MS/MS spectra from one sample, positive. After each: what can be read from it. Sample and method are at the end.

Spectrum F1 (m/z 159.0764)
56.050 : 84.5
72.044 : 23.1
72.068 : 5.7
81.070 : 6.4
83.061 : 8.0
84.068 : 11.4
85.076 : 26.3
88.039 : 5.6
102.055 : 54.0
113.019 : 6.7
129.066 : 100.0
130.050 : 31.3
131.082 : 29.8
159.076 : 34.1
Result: Composition C6H11N2O3+; not identified further. Likely class: Carboxylic acids and derivatives. Estimated probability 0.99. Observed at 8.0 min. CE 35.
Peak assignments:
  159.076: precursor
  131.082: C5H11N2O2+
  130.050: C5H8NO3+
  129.066: C5H9N2O2+
  102.055: C4H8NO2+
  88.039: C3H6NO2+
  85.076: C4H9N2+
  83.061: C4H7N2+
  72.044: C3H6NO+
  56.050: C3H6N+
Candidates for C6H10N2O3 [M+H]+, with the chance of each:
  2-(2-oxopiperazin-1-yl)acetic acid, O=C(O)CN1CCNCC1=O (14%)
  not listed (86%)

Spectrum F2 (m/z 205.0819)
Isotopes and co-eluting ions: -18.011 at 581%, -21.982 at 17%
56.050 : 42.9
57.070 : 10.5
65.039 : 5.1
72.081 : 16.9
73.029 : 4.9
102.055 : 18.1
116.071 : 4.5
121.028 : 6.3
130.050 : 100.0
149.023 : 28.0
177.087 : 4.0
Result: Likely formula C7H12N2O5 ([M+H]+, ion C7H13N2O5+). Likely class: Carboxylic acids and derivatives. Estimated probability 0.92. Observed at 8.0 min. CE 35.
Peak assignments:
  177.087: C6H13N2O4+
  130.050: C5H8NO3+
  116.071: C5H10NO2+
  102.055: C4H8NO2+
  73.029: C3H5O2+
  72.081: C4H10N+
  65.039: C5H5+
  57.070: C4H9+
  56.050: C3H6N+
Candidates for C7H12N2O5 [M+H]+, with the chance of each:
  O=CN(CCNCC(=O)O)CC(=O)O (in silico) (18%)
  glycyl-glutamate, NCC(=O)NC(CCC(=O)O)C(=O)O (4%)
  not listed (78%)

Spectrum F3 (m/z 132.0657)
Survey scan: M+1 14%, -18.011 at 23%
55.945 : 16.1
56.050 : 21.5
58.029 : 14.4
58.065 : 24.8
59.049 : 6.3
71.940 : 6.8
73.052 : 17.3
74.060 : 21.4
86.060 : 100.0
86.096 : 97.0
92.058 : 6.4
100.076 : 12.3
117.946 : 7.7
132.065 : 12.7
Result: Composition C5H10NO3+; not identified further. May be an in-source fragment. Estimated probability 0.99. Observed at 8.0 min. CE 35.
Peak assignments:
  132.065: precursor
  86.060: C4H8NO+
  74.060: C3H8NO+
  59.049: C3H7O+
  58.065: C3H8N+
  58.029: C2H4NO+
  56.050: C3H6N+

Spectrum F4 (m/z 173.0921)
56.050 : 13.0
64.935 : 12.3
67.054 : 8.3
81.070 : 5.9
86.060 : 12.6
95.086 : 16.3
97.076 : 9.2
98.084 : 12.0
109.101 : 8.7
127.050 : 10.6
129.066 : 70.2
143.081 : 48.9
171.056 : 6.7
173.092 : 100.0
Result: Composition C7H13N2O3+; not identified further. Estimated probability 0.98. Observed at 8.1 min. CE 35.
Peak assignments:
  173.092: precursor
  143.081: C6H11N2O2+
  129.066: C5H9N2O2+
  127.050: C5H7N2O2+
  97.076: C5H9N2+
  86.060: C4H8NO+
  81.070: C6H9+
  67.054: C5H7+
  56.050: C3H6N+

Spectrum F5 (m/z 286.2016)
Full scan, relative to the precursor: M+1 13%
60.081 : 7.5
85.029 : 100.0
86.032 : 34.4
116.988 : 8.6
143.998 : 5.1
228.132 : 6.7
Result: Level 3: CAR 8:1 | C15H27NO4 | [M+H]+. Observed at 8.1 min. CE 35.
Peak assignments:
  85.029: C4H5O2+
  60.081: C3H10N+

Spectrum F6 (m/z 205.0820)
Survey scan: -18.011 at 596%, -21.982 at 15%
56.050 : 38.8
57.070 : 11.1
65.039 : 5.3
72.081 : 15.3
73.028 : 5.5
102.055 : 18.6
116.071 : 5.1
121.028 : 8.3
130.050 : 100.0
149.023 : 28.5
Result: Likely formula C7H12N2O5 ([M+H]+, ion C7H13N2O5+). Likely class: Carboxylic acids and derivatives. Estimated probability 0.92. Observed at 8.1 min. CE 35.
Peak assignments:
  130.050: C5H8NO3+
  116.071: C5H10NO2+
  102.055: C4H8NO2+
  73.028: C3H5O2+
  72.081: C4H10N+
  65.039: C5H5+
  57.070: C4H9+
  56.050: C3H6N+
Candidates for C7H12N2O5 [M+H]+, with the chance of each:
  O=CN(CCNCC(=O)O)CC(=O)O (in silico) (18%)
  glycyl-glutamate, NCC(=O)NC(CCC(=O)O)C(=O)O (4%)
  not listed (78%)

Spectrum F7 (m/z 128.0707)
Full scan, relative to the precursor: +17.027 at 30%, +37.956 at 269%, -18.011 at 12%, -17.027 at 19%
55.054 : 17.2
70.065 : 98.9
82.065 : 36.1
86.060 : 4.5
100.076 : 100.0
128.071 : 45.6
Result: Composition C6H10NO2+; not identified further. Estimated probability 0.99. Observed at 8.1 min. CE 35.
Peak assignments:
  128.071: precursor
  100.076: C5H10NO+
  86.060: C4H8NO+
  82.065: C5H8N+
  70.065: C4H8N+
  55.054: C4H7+
Candidates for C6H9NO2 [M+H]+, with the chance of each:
  5,6,7,7a-tetrahydro-3H-pyrrolo[1,2-c][1,3]oxazol-1-one, O=C1OCN2CCCC12 (21%)
  not listed (79%)

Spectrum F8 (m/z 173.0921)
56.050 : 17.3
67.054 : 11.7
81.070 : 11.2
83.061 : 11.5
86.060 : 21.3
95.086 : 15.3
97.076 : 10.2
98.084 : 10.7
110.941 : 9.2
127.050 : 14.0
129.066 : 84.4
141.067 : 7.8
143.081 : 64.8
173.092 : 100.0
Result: Composition C7H13N2O3+; not identified further. Estimated probability 0.98. Observed at 8.1 min. CE 35.
Peak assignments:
  173.092: precursor
  143.081: C6H11N2O2+
  141.067: C6H9N2O2+
  129.066: C5H9N2O2+
  127.050: C5H7N2O2+
  97.076: C5H9N2+
  86.060: C4H8NO+
  83.061: C4H7N2+
  81.070: C6H9+
  67.054: C5H7+
  56.050: C3H6N+

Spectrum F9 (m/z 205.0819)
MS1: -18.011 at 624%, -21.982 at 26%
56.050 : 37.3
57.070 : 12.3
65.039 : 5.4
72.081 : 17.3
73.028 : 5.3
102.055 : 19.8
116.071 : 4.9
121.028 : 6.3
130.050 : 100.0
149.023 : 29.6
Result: Likely formula C7H12N2O5 ([M+H]+, ion C7H13N2O5+). Likely class: Carboxylic acids and derivatives. Estimated probability 0.92. Observed at 8.1 min. CE 35.
Peak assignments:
  130.050: C5H8NO3+
  116.071: C5H10NO2+
  102.055: C4H8NO2+
  73.028: C3H5O2+
  72.081: C4H10N+
  65.039: C5H5+
  57.070: C4H9+
  56.050: C3H6N+
Candidates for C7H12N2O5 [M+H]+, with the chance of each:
  O=CN(CCNCC(=O)O)CC(=O)O (in silico) (18%)
  glycyl-glutamate, NCC(=O)NC(CCC(=O)O)C(=O)O (4%)
  not listed (78%)

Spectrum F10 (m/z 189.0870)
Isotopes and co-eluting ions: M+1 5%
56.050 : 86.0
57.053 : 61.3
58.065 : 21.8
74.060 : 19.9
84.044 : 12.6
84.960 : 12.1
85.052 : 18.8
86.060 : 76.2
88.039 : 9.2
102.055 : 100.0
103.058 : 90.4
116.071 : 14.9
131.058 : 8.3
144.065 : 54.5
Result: Composition C7H13N2O4+; not identified further. Estimated probability 0.94. Observed at 8.1 min. CE 35.
Peak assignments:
  144.065: C6H10NO3+
  116.071: C5H10NO2+
  102.055: C4H8NO2+
  88.039: C3H6NO2+
  86.060: C4H8NO+
  84.044: C4H6NO+
  74.060: C3H8NO+
  58.065: C3H8N+
  56.050: C3H6N+

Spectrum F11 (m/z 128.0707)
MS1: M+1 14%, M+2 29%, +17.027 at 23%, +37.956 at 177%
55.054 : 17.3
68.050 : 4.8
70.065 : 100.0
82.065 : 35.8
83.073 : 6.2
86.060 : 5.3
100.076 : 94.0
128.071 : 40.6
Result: Composition C6H10NO2+; not identified further. Estimated probability 0.99. Observed at 8.2 min. CE 35.
Peak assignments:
  128.071: precursor
  100.076: C5H10NO+
  86.060: C4H8NO+
  82.065: C5H8N+
  70.065: C4H8N+
  68.050: C4H6N+
  55.054: C4H7+
Candidates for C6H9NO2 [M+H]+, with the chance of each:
  5,6,7,7a-tetrahydro-3H-pyrrolo[1,2-c][1,3]oxazol-1-one, O=C1OCN2CCCC12 (21%)
  not listed (79%)

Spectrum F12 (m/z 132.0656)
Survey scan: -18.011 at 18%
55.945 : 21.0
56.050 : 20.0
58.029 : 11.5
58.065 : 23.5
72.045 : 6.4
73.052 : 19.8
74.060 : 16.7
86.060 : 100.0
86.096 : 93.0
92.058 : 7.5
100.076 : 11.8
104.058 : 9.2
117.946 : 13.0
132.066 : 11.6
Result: Composition C5H10NO3+; not identified further. May be an in-source fragment. Estimated probability 0.99. Observed at 8.2 min. CE 35.
Peak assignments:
  132.066: precursor
  86.060: C4H8NO+
  74.060: C3H8NO+
  72.045: C3H6NO+
  58.065: C3H8N+
  58.029: C2H4NO+
  56.050: C3H6N+

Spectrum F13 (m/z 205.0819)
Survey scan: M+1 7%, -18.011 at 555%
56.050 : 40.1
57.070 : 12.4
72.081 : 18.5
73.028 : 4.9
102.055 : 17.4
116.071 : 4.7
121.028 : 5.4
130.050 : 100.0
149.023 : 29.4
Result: Likely formula C7H12N2O5 ([M+H]+, ion C7H13N2O5+). Likely class: Carboxylic acids and derivatives. Estimated probability 0.92. Observed at 8.2 min. CE 35.
Peak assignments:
  130.050: C5H8NO3+
  116.071: C5H10NO2+
  102.055: C4H8NO2+
  73.028: C3H5O2+
  72.081: C4H10N+
  57.070: C4H9+
  56.050: C3H6N+
Candidates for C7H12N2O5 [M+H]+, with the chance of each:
  O=CN(CCNCC(=O)O)CC(=O)O (in silico) (18%)
  glycyl-glutamate, NCC(=O)NC(CCC(=O)O)C(=O)O (4%)
  not listed (78%)

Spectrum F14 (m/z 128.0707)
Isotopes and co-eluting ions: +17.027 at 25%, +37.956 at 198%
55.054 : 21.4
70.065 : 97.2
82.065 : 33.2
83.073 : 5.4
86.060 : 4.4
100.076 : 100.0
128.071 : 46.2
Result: Composition C6H10NO2+; not identified further. Estimated probability 0.99. Observed at 8.2 min. CE 35.
Peak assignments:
  128.071: precursor
  100.076: C5H10NO+
  86.060: C4H8NO+
  82.065: C5H8N+
  70.065: C4H8N+
  55.054: C4H7+
Candidates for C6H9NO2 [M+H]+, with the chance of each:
  5,6,7,7a-tetrahydro-3H-pyrrolo[1,2-c][1,3]oxazol-1-one, O=C1OCN2CCCC12 (21%)
  not listed (79%)

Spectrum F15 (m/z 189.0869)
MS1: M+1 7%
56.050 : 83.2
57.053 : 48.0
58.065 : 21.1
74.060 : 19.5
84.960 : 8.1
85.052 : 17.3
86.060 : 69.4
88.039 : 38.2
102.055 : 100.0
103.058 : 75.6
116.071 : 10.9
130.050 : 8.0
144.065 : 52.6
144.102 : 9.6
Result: Composition C7H13N2O4+; not identified further. Estimated probability 0.94. Observed at 8.2 min. CE 35.
Peak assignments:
  144.065: C6H10NO3+
  130.050: C5H8NO3+
  116.071: C5H10NO2+
  102.055: C4H8NO2+
  88.039: C3H6NO2+
  86.060: C4H8NO+
  74.060: C3H8NO+
  58.065: C3H8N+
  56.050: C3H6N+

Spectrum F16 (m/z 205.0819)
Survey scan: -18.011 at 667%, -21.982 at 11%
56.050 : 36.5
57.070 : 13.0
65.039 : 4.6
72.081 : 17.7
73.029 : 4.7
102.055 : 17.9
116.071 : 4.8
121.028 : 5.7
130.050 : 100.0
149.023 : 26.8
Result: Likely formula C7H12N2O5 ([M+H]+, ion C7H13N2O5+). Likely class: Carboxylic acids and derivatives. Estimated probability 0.92. Observed at 8.2 min. CE 35.
Peak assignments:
  130.050: C5H8NO3+
  116.071: C5H10NO2+
  102.055: C4H8NO2+
  73.029: C3H5O2+
  72.081: C4H10N+
  65.039: C5H5+
  57.070: C4H9+
  56.050: C3H6N+
Candidates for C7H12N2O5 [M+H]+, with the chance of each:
  O=CN(CCNCC(=O)O)CC(=O)O (in silico) (18%)
  glycyl-glutamate, NCC(=O)NC(CCC(=O)O)C(=O)O (4%)
  not listed (78%)

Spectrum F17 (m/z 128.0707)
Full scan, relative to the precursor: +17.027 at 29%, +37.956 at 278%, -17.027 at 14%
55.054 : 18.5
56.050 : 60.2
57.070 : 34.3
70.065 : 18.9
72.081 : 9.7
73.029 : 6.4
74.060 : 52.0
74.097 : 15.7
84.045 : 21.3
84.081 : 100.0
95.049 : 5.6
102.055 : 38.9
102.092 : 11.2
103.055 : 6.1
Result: Composition C6H10NO2+; not identified further. Estimated probability 1.00. Observed at 8.2 min. CE 35.
Peak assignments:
  102.055: C4H8NO2+
  84.081: C5H10N+
  84.045: C4H6NO+
  74.060: C3H8NO+
  73.029: C3H5O2+
  72.081: C4H10N+
  70.065: C4H8N+
  57.070: C4H9+
  56.050: C3H6N+
  55.054: C4H7+

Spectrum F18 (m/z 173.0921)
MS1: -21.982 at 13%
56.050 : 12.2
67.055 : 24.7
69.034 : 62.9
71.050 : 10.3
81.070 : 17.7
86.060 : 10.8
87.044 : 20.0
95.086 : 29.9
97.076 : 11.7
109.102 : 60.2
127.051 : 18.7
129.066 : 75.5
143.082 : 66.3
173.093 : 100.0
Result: Best ion formula, uncertain: C7H13N2O3+. Estimated probability 0.82. Observed at 8.3 min. CE 35.
Peak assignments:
  173.093: precursor
  143.082: C6H11N2O2+
  129.066: C5H9N2O2+
  127.051: C5H7N2O2+
  97.076: C5H9N2+
  87.044: C4H7O2+
  86.060: C4H8NO+
  81.070: C6H9+
  71.050: C4H7O+
  69.034: C4H5O+
  67.055: C5H7+
  56.050: C3H6N+

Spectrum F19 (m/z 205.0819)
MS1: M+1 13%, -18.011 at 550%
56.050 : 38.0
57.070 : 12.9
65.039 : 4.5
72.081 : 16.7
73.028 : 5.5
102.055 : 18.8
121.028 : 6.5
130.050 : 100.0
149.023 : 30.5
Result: Likely formula C7H12N2O5 ([M+H]+, ion C7H13N2O5+). Likely class: Carboxylic acids and derivatives. Estimated probability 0.92. Observed at 8.3 min. CE 35.
Peak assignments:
  130.050: C5H8NO3+
  102.055: C4H8NO2+
  73.028: C3H5O2+
  72.081: C4H10N+
  65.039: C5H5+
  57.070: C4H9+
  56.050: C3H6N+
Candidates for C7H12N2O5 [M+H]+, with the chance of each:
  O=CN(CCNCC(=O)O)CC(=O)O (in silico) (18%)
  glycyl-glutamate, NCC(=O)NC(CCC(=O)O)C(=O)O (4%)
  not listed (78%)

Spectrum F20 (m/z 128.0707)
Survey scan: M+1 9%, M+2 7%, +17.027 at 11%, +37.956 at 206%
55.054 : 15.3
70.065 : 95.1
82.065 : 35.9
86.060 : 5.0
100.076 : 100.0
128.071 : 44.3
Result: Composition C6H10NO2+; not identified further. Estimated probability 0.99. Observed at 8.3 min. CE 35.
Peak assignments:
  128.071: precursor
  100.076: C5H10NO+
  86.060: C4H8NO+
  82.065: C5H8N+
  70.065: C4H8N+
  55.054: C4H7+
Candidates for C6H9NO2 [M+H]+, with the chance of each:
  5,6,7,7a-tetrahydro-3H-pyrrolo[1,2-c][1,3]oxazol-1-one, O=C1OCN2CCCC12 (21%)
  not listed (79%)

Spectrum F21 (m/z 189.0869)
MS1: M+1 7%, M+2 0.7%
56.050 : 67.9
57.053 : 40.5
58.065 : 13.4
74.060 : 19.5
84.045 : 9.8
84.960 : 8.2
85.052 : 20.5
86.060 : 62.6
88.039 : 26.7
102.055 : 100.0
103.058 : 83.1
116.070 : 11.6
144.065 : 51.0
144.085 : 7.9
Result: Composition C7H13N2O4+; not identified further. Estimated probability 0.94. Observed at 8.3 min. CE 35.
Peak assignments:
  144.065: C6H10NO3+
  116.070: C5H10NO2+
  102.055: C4H8NO2+
  88.039: C3H6NO2+
  86.060: C4H8NO+
  84.045: C4H6NO+
  74.060: C3H8NO+
  58.065: C3H8N+
  56.050: C3H6N+

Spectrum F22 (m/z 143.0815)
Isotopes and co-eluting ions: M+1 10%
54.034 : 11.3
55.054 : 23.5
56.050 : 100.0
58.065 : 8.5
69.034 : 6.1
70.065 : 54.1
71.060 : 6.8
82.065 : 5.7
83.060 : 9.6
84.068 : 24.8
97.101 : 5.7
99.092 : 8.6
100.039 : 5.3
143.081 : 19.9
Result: Composition C6H11N2O2+; not identified further. Estimated probability 1.00. Observed at 8.3 min. CE 35.
Peak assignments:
  143.081: precursor
  100.039: C4H6NO2+
  99.092: C5H11N2+
  83.060: C4H7N2+
  82.065: C5H8N+
  71.060: C3H7N2+
  70.065: C4H8N+
  69.034: C4H5O+
  58.065: C3H8N+
  56.050: C3H6N+
  55.054: C4H7+
  54.034: C3H4N+

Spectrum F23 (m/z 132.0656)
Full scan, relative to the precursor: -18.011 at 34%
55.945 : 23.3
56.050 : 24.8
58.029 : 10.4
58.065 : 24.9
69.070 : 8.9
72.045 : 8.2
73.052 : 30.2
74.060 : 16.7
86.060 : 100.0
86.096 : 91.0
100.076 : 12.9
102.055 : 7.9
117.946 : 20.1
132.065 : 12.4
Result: Composition C5H10NO3+; not identified further. May be an in-source fragment. Estimated probability 0.99. Observed at 8.3 min. CE 35.
Peak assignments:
  132.065: precursor
  102.055: C4H8NO2+
  86.060: C4H8NO+
  74.060: C3H8NO+
  72.045: C3H6NO+
  58.065: C3H8N+
  58.029: C2H4NO+
  56.050: C3H6N+

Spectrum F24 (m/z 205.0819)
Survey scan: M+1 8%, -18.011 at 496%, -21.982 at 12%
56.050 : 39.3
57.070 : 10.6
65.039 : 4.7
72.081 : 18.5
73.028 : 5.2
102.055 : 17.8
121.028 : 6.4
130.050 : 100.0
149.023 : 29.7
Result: Likely formula C7H12N2O5 ([M+H]+, ion C7H13N2O5+). Likely class: Carboxylic acids and derivatives. Estimated probability 0.92. Observed at 8.3 min. CE 35.
Peak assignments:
  130.050: C5H8NO3+
  102.055: C4H8NO2+
  73.028: C3H5O2+
  72.081: C4H10N+
  65.039: C5H5+
  57.070: C4H9+
  56.050: C3H6N+
Candidates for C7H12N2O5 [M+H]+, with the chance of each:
  O=CN(CCNCC(=O)O)CC(=O)O (in silico) (18%)
  glycyl-glutamate, NCC(=O)NC(CCC(=O)O)C(=O)O (4%)
  not listed (78%)

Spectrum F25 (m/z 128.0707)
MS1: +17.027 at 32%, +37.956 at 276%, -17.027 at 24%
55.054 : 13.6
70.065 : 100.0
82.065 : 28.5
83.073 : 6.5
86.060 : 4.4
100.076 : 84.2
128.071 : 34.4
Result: Composition C6H10NO2+; not identified further. Estimated probability 0.99. Observed at 8.3 min. CE 35.
Peak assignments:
  128.071: precursor
  100.076: C5H10NO+
  86.060: C4H8NO+
  82.065: C5H8N+
  70.065: C4H8N+
  55.054: C4H7+
Candidates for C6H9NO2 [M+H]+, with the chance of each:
  5,6,7,7a-tetrahydro-3H-pyrrolo[1,2-c][1,3]oxazol-1-one, O=C1OCN2CCCC12 (21%)
  not listed (79%)

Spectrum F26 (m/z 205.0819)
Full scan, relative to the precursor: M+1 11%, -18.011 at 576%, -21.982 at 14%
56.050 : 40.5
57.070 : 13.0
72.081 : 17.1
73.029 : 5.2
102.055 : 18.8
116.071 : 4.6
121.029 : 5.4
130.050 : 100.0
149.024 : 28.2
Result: Likely formula C7H12N2O5 ([M+H]+, ion C7H13N2O5+). Likely class: Carboxylic acids and derivatives. Estimated probability 0.92. Observed at 8.4 min. CE 35.
Peak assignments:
  130.050: C5H8NO3+
  116.071: C5H10NO2+
  102.055: C4H8NO2+
  73.029: C3H5O2+
  72.081: C4H10N+
  57.070: C4H9+
  56.050: C3H6N+
Candidates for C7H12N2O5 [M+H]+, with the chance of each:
  O=CN(CCNCC(=O)O)CC(=O)O (in silico) (18%)
  glycyl-glutamate, NCC(=O)NC(CCC(=O)O)C(=O)O (4%)
  not listed (78%)

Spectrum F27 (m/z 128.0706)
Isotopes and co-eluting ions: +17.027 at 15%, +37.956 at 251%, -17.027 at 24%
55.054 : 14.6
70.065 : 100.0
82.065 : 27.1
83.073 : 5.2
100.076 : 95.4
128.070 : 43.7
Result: Composition C6H10NO2+; not identified further. Estimated probability 0.99. Observed at 8.4 min. CE 35.
Peak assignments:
  128.070: precursor
  100.076: C5H10NO+
  82.065: C5H8N+
  70.065: C4H8N+
  55.054: C4H7+
Candidates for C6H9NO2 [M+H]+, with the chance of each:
  5,6,7,7a-tetrahydro-3H-pyrrolo[1,2-c][1,3]oxazol-1-one, O=C1OCN2CCCC12 (21%)
  not listed (79%)

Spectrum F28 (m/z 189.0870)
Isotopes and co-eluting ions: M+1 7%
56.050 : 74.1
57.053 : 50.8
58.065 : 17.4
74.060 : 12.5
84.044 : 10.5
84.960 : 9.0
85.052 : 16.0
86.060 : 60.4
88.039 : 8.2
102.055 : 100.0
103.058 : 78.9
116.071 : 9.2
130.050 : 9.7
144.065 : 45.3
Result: Composition C7H13N2O4+; not identified further. Estimated probability 0.94. Observed at 8.4 min. CE 35.
Peak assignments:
  144.065: C6H10NO3+
  130.050: C5H8NO3+
  116.071: C5H10NO2+
  102.055: C4H8NO2+
  88.039: C3H6NO2+
  86.060: C4H8NO+
  84.044: C4H6NO+
  74.060: C3H8NO+
  58.065: C3H8N+
  56.050: C3H6N+

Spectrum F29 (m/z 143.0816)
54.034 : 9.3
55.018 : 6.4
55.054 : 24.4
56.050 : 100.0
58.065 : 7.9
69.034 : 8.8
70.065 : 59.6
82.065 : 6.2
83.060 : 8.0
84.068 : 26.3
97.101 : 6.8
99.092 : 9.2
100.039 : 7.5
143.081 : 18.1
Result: Composition C6H11N2O2+; not identified further. Estimated probability 1.00. Observed at 8.4 min. CE 35.
Peak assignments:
  143.081: precursor
  100.039: C4H6NO2+
  99.092: C5H11N2+
  83.060: C4H7N2+
  82.065: C5H8N+
  70.065: C4H8N+
  69.034: C4H5O+
  58.065: C3H8N+
  56.050: C3H6N+
  55.054: C4H7+
  55.018: C3H3O+
  54.034: C3H4N+

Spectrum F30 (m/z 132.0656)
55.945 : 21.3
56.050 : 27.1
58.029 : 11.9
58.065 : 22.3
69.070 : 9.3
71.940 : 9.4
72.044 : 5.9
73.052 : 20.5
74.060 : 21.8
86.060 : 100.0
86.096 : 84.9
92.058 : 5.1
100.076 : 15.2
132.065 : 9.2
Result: Composition C5H10NO3+; not identified further. May be an in-source fragment. Estimated probability 0.99. Observed at 8.4 min. CE 35.
Peak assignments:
  132.065: precursor
  86.060: C4H8NO+
  74.060: C3H8NO+
  72.044: C3H6NO+
  58.065: C3H8N+
  58.029: C2H4NO+
  56.050: C3H6N+

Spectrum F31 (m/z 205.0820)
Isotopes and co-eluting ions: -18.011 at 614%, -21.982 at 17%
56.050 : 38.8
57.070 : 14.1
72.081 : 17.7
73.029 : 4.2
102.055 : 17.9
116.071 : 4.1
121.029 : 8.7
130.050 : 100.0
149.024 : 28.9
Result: Likely formula C7H12N2O5 ([M+H]+, ion C7H13N2O5+). Likely class: Carboxylic acids and derivatives. Estimated probability 0.92. Observed at 8.4 min. CE 35.
Peak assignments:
  130.050: C5H8NO3+
  116.071: C5H10NO2+
  102.055: C4H8NO2+
  73.029: C3H5O2+
  72.081: C4H10N+
  57.070: C4H9+
  56.050: C3H6N+
Candidates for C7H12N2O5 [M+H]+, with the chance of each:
  O=CN(CCNCC(=O)O)CC(=O)O (in silico) (18%)
  glycyl-glutamate, NCC(=O)NC(CCC(=O)O)C(=O)O (4%)
  not listed (78%)

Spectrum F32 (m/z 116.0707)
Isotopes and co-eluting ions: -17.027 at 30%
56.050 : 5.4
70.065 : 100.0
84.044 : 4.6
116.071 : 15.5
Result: Composition C5H10NO2+; not identified further. Likely class: Carboxylic acids and derivatives. Estimated probability 1.00. Observed at 8.4 min. CE 35.
Peak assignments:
  116.071: precursor
  84.044: C4H6NO+
  70.065: C4H8N+
  56.050: C3H6N+

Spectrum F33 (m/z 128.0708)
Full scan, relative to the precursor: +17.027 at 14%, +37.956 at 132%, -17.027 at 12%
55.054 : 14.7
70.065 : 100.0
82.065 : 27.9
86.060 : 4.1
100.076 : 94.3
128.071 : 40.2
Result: Composition C6H10NO2+; not identified further. Estimated probability 0.99. Observed at 8.4 min. CE 35.
Peak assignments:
  128.071: precursor
  100.076: C5H10NO+
  86.060: C4H8NO+
  82.065: C5H8N+
  70.065: C4H8N+
  55.054: C4H7+
Candidates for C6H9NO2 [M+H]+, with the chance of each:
  5,6,7,7a-tetrahydro-3H-pyrrolo[1,2-c][1,3]oxazol-1-one, O=C1OCN2CCCC12 (21%)
  not listed (79%)

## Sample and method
MS platform: Thermo Orbitrap ID-X tribrid
Study design: Plasma metabolomics of adult COVID-19 patients to find metabolite changes linked to disease severity (non-severe outpatients versus severe hospitalized patients).
Run type: pooled QC
Sample: chromatography: Reversed phase; Thermo Accucore C18 (100 2.1mm, 2.6um); material: Blood (plasma)
Project: Metabolomics of COVID patients
Repository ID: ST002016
